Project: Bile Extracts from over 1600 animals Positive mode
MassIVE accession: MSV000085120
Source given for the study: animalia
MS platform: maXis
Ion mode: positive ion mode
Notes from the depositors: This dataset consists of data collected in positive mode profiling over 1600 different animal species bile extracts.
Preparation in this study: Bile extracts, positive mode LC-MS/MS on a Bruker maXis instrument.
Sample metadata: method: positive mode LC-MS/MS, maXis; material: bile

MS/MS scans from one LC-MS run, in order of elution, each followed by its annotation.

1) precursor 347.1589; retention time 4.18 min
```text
241.0966/999 C14H13N2O2+
283.1071/303 C16H15N2O3+ loss of C2H8O2
226.0742/298
255.1116/224 C15H15N2O2+ loss of C3H8O3
240.0890/183
242.0987/155
213.1042/153 C13H13N2O+
229.0976/151 C13H13N2O2+
227.1185/86 C14H15N2O+
284.1122/74
212.0958/70
256.1165/68
227.0810/62 C13H11N2O2+
198.0826/52
```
Ion C18H23N2O5+, likely [M+H]+ of C18H22N2O5; structure open. Confidence 0.95.

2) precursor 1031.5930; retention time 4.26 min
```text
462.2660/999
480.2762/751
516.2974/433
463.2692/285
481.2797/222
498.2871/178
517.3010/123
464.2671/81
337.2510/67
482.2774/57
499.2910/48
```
Ion formula probably C52H91N2O14S2+. Confidence 0.76.
Ranked candidates for C26H45NO7S [2M+H]+: Taurocholic acid, CC(CCC(=O)NCCS(=O)(=O)O)C1CCC2C3C(O)CC4CC(O)CCC4(C)C3CC(O)C12C, p=22% | none of these, p=78%

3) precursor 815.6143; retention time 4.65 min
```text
354.2776/999 C24H36NO+
372.2879/591 C24H38NO2+
355.2794/265
337.2505/220
373.2910/141
390.2993/107 C24H40NO3+
338.2568/58
319.2374/51 C19H31N2O2+
```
Composition C48H83N2O8+; not identified further. Confidence 0.92.
Ranked candidates for C24H41NO4 [2M+H]+: CC(CCC(N)=O)C1CCC2C3C(O)CC4CC(O)CCC4(C)C3CC(O)C12C, p=30% | none of these, p=70%

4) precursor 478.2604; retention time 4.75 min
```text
353.2457/999 C24H33O2+
126.0231/744 C2H8NO3S+
335.2376/667
217.1580/652 C15H21O+
175.1122/366 C12H15O+
478.2627/328 C26H40NO5S+ precursor
208.0620/321
177.1263/307 C12H17O+
354.2490/294
133.0995/271 C10H13+
199.1465/262 C15H19+
159.1179/252 C12H15+
175.1482/231 C13H19+
173.1287/223
```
Composition C26H40NO5S+; not identified further. Class: Steroids and steroid derivatives. Confidence 1.00.

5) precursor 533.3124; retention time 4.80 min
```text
381.3129/999
399.3258/936 C24H47O2S+
379.2987/664 C24H43OS+
397.3053/413
281.2255/412 C21H29+
253.1929/390 C19H25+
400.3297/379
199.1489/359 C15H19+
159.1166/358 C12H15+
213.1615/307 C16H21+
363.3041/305 C24H43S+
382.3101/304
185.1330/289 C14H17+
161.1320/269 C12H17+
```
C27H48O8S, [M+H]+: C1CC(C(C)CCCC(C)(O)COS(=O)(=O)O)C2(C)C(O)CC3C(C(O)CC4CC(O)CCC43C)C12 or an isomer (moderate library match).

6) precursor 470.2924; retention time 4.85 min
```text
309.2561/999 C23H33+
285.2545/970 C21H33+
452.2811/806 C25H42NO4S+ loss of H2O
327.2676/613
126.0205/583 C2H8NO3S+
121.1000/462 C9H13+
199.1475/333 C15H19+
189.1623/328 C14H21+
135.1161/320 C10H15+
310.2596/295
149.1313/290 C11H17+
203.1777/282 C15H23+
175.1501/249 C10H23S+
213.1628/235 C16H21+
```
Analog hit: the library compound | CC(CC(=O)NCCS(=O)(=O)O)C1CCC2C3C(O)CC4CC(O)CCC4(C)C3CCC12C | [M+H-H2O]+ | delta +2.0157 | +H2. Ion formula C25H44NO5S+. Reads as two more hydrogens (a reduced form). The formula is firmer than the structure.

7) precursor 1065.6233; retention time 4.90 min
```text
399.3238/999 C27H43O2+
381.3131/941 C27H41O+
905.7077/455
479.2814/407
417.3340/321 C27H45O3+
400.3275/290
382.3169/279
906.7121/271
435.3457/165
497.2917/148
363.3027/139 C27H39+
480.2849/120
418.3393/101
907.7168/93
```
Ion formula probably C54H97O16S2+. Confidence 0.65.

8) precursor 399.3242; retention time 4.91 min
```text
381.3134/999 C27H41O+ loss of H2O
271.2041/519 C19H27O+
173.1332/464 C13H17+
298.2285/461
159.1160/325 C12H15+
255.2076/279 C19H27+
253.1955/275 C19H25+
363.3033/275 C27H39+ loss of 2 H2O
145.1007/264 C11H13+
382.3149/256
199.1496/249 C15H19+
147.1169/242 C11H15+
213.1627/222 C16H21+
107.0855/211 C8H11+
```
Composition C27H43O2+; not identified further. Confidence 1.00.

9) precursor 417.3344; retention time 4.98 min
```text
381.3123/999 C27H41O+ loss of 2 H2O
145.0997/489 C11H13+
255.2099/469 C19H27+
143.0837/372 C11H11+
161.1305/350 C12H17+
107.0863/316 C8H11+
157.1025/316 C12H13+
159.1162/304 C12H15+
363.2983/288
133.1020/280 C10H13+
201.1635/272 C15H21+
109.1003/260 C8H13+
382.3143/252
199.1456/240 C15H19+
```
Composition C27H45O3+; not identified further. Class: Steroids and steroid derivatives. Confidence 1.00.

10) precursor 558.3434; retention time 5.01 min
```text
457.3270/999 C29H45O4+
458.3288/720
504.3126/593 C29H46NO4S+ loss of 3 H2O
213.1618/278 C16H21+
379.2986/268
159.1172/254 C12H15+
126.0212/246 C2H8NO3S+
505.3163/245
185.1319/181 C14H17+
199.1485/150 C15H19+
459.3347/149
201.1658/147 C12H25S+
253.1931/146 C19H25+
250.1113/138 C10H20NO4S+
```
Ion C29H52NO7S+, likely [M+H]+ of C29H51NO7S; structure open. Class: Steroids and steroid derivatives. Confidence 0.95.
Ranked candidates for C29H51NO7S [M+H]+: CC(CCCC(C)C1CCC2C3C(O)CC4CC(O)CCC4(C)C3CC(O)C12C)C(=O)NCCS(=O)(=O)O, p=6% | CC(CCCC(C)C1CCC2C3C(O)CC4CC(O)CC(O)C4(C)C3CCC12C)C(=O)NCCS(=O)(=O)O, p=4% | CC(CCC(O)C(C)C(=O)NCCS(=O)(=O)O)C1CCC2C3C(O)CC4CC(O)CCC4(C)C3CCC12C (in silico), p=4% | none of these, p=86%

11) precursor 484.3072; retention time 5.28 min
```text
126.0214/999 C2H8NO3S+
466.2990/524 C26H44NO4S+ loss of H2O
341.2827/524 C24H37O+
323.2721/457 C24H35+
208.0623/281
177.1290/254
342.2838/205
149.1315/187 C11H17+
189.1628/175 C14H21+
121.0998/172 C9H13+
161.1331/172 C12H17+
135.1157/172 C10H15+
467.2991/164
217.1930/162 C16H25+
```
[M+H]+, C26H45NO5S, C1CC(O)CC2CCC3C(CCC4(C)C(C(C)CCC(=O)NCCS(=O)(=O)O)CCC34)C12C, Taurolithocholic acid [level 2]

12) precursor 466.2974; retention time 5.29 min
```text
126.0217/999 C2H8NO3S+
201.1615/460 C15H21+
341.2821/432 C24H37O+
135.1148/394
149.1304/315
323.2732/307
208.0552/302
466.2978/259 C26H44NO4S+ precursor
177.1283/258 C12H17O+
187.1508/242 C11H23S+
109.0992/239 C8H13+
229.1958/229
189.1620/222 C14H21+
231.1754/215
```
Composition C26H44NO4S+; not identified further. Class: Steroids and steroid derivatives. Confidence 1.00.

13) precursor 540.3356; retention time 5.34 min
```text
504.3108/999 C29H46NO4S+ loss of 2 H2O
201.1631/870 C15H21+
379.2968/812 C27H39O+
161.1325/587 C12H17+
215.1777/376 C16H23+
175.1464/347 C13H19+
159.1157/346 C12H15+
149.1311/344 C11H17+
147.1149/322 C11H15+
351.3051/321
255.2072/316
126.0206/313 C2H8NO3S+
189.1614/303 C14H21+
505.3207/299
```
Composition C29H50NO6S+; not identified further. Class: Steroids and steroid derivatives. Confidence 0.97.

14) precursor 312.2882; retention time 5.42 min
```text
294.2773/999 C19H36NO+ loss of H2O
266.2823/255 C18H36N+ loss of CH2O2
295.2820/243
264.2671/176 C18H34N+ loss of CH4O2
312.2881/157 C19H38NO2+ precursor
276.2676/135 C19H34N+ loss of 2 H2O
262.2498/62 C18H32N+ loss of CH6O2
265.2714/47
267.2842/46
126.0912/42 C7H12NO+
```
Ion C19H38NO2+, likely [M+H]+ of C19H37NO2; structure open. Confidence 0.70.

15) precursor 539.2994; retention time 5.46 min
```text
441.3329/999 C27H46NaO3+ loss of H2O4S
442.3359/333
459.3427/226 C27H48NaO4+ loss of SO3
439.3194/142
460.3474/67
148.0029/67
215.1790/64
423.3206/53
440.3206/49
201.1633/45
502.2570/44
443.3340/43
```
Ion C27H48NaO7S+, likely [M+Na]+ of C27H48O7S; structure open. Class: Steroids and steroid derivatives. Confidence 0.95.
Ranked candidates for C27H48O7S [M+Na]+: CC(CO)CCCC(C)C1CCC2C3C(O)CC4C(O)C(OS(=O)(=O)O)CCC4(C)C3CCC12C, p=7% | CC(C)C(CCC(C)C1CC(O)C2C3CC(O)C4CC(O)CCC4(C)C3CCC12C)OS(=O)(=O)O, p=7% | none of these, p=86%

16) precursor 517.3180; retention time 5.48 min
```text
365.3185/999
383.3288/441
463.2859/430 C27H43O4S+ loss of 3 H2O
255.2097/359 C19H27+
366.3210/306
213.1635/220 C16H21+
201.1638/189 C15H21+
187.1468/154 C14H19+
161.1330/150 C12H17+
159.1172/145 C12H15+
241.1944/141 C18H25+
464.2878/138
215.1777/137 C16H23+
109.1008/125 C8H13+
```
Level 3: related to the [M+H]+ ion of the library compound, CC(CCCC(C)(O)COS(=O)(=O)O)C1CCC2C3C(O)CC4CC(O)CCC4(C)C3CC(O)C12C, with -O (-15.9949 Da). That gives C27H48O7S ([M+H]+). Reads as one oxygen fewer (a deoxy form). The formula is firmer than the structure.

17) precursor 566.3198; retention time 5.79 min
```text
507.2468/999 C25H41NaO7P+ loss of C3H9N
104.1059/339 C5H14NO+
508.2499/310
146.9811/191 C2H5NaO4P+
184.0730/96
566.3204/61 C28H50NNaO7P+ precursor
361.2737/52
509.2498/47
```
Composition C28H50NNaO7P+; not identified further. Confidence 0.99.

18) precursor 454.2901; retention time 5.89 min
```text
313.2738/999 C19H37O3+
314.2753/387
282.2769/316 C18H36NO+
315.2755/132
283.2773/109
109.1018/108 C8H13+
311.2578/104 C19H35O3+
189.1709/95
155.0074/94
257.2473/90 C16H33O2+
239.2363/86 C16H31O+
119.0841/83 C9H11+
177.1668/82
216.0522/75
```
lysophosphatidylethanolamine; LPE 16:0; C21H44NO7P; [M+H]+.

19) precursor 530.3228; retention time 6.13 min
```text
389.3031/999 C25H41O3+
390.2997/310 C24H40NO3+
216.0597/266
171.1177/198 C13H15+
213.1574/193
105.0718/189
478.2553/163
358.3164/159
117.0728/144
119.0834/138
173.1367/136
315.2712/131 C22H35O+
331.2578/127
175.1467/124 C13H19+
```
Composition C27H49NO7P+; not identified further. Confidence 0.99.

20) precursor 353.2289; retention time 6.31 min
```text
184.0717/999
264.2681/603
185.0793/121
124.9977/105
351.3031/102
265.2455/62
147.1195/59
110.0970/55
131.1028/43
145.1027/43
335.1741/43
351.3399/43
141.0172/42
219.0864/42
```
Unassigned.

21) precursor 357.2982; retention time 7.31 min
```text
135.1157/999 C10H15+
247.2419/789 C18H31+
121.1016/732 C9H13+
149.1309/659 C11H17+
265.2517/583 C18H33O+ loss of C3H8O3
109.0978/575
339.2868/550 C21H39O3+ loss of H2O
107.0835/332 C8H11+
111.0786/278 C7H11O+
95.0823/224
123.1184/201 C9H15+
151.1508/182
136.1226/180
111.1132/156
```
Level 3: C21H40O4 | [M+H]+ | MG 18:1 or isomer.

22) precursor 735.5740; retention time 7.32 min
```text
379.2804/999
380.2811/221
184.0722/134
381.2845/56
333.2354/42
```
Composition C42H80NaO8+; not identified further. Confidence 0.95.

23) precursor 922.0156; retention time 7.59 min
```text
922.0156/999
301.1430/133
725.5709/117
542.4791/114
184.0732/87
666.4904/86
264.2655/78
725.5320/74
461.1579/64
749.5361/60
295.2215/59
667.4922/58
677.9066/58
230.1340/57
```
Unknown.

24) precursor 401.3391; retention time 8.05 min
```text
401.3381/999 C27H45O2+ precursor
383.3325/514 C27H43O+ loss of H2O
175.1106/382 C12H15O+
159.1168/225 C12H15+
365.3177/209 C27H41+ loss of 2 H2O
211.1486/157 C16H19+
189.1280/147 C13H17O+
173.1327/134 C13H17+
384.3300/131
107.0854/127 C8H11+
201.1242/121
145.1017/111 C11H13+
197.1310/109 C15H17+
157.1018/106 C12H13+
```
Ion C27H45O2+, likely [M+H]+ of C27H44O2; structure open. Class: Steroids and steroid derivatives. Confidence 0.96.
Ranked candidates for C27H44O2 [M+H]+: 7-Oxocholesterol, CC(C)CCCC(C)C1CCC2C3C(=O)C=C4CC(O)CCC4(C)C3CCC12C, p=24% | Cholesta-5,7-diene-1,3-diol, CC(C)CCCC(C)C1CCC2C3=CC=C4CC(O)CC(O)C4(C)C3CCC21C, p=9% | 7-Dehydrocholesterol 5,6-oxide, CC(C)CCCC(C)C1CCC2C3=CC4OC45CC(O)CCC5(C)C3CCC21C, p=8% | CC(C)CCCC(C)C1CCC2C3CCC45OC4C(=O)CCC5(C)C3CCC12C, p=7% | CC(C)CCCC(C)C1CCC2C3=C(C(=O)CC21C)C1(C)CC(O)CCC1CC3, p=6% | none of these, p=46%

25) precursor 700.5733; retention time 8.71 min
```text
184.0726/999
264.2670/472 C18H34N+
265.2691/102
226.9564/88
216.9229/43
```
hexosylceramide; HexCer 18:1;O2/16:0; C40H77NO8; [M+H]+.

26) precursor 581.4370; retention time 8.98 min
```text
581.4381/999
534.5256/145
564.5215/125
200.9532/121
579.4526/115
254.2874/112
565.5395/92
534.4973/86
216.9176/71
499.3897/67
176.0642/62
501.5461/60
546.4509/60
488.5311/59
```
No annotation.

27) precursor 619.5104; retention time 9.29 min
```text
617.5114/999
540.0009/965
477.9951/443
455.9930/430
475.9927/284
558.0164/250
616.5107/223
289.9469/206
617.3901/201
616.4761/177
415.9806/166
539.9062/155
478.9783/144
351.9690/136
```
No confident match or formula.

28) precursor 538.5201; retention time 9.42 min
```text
264.2670/999 C18H34N+
265.2697/193
282.2770/156 C18H36NO+
252.2674/112 C17H34N+
```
ceramide; Cer 18:1;O2/16:0; C34H67NO3; [M+H]+. Double-bond positions are not determined.
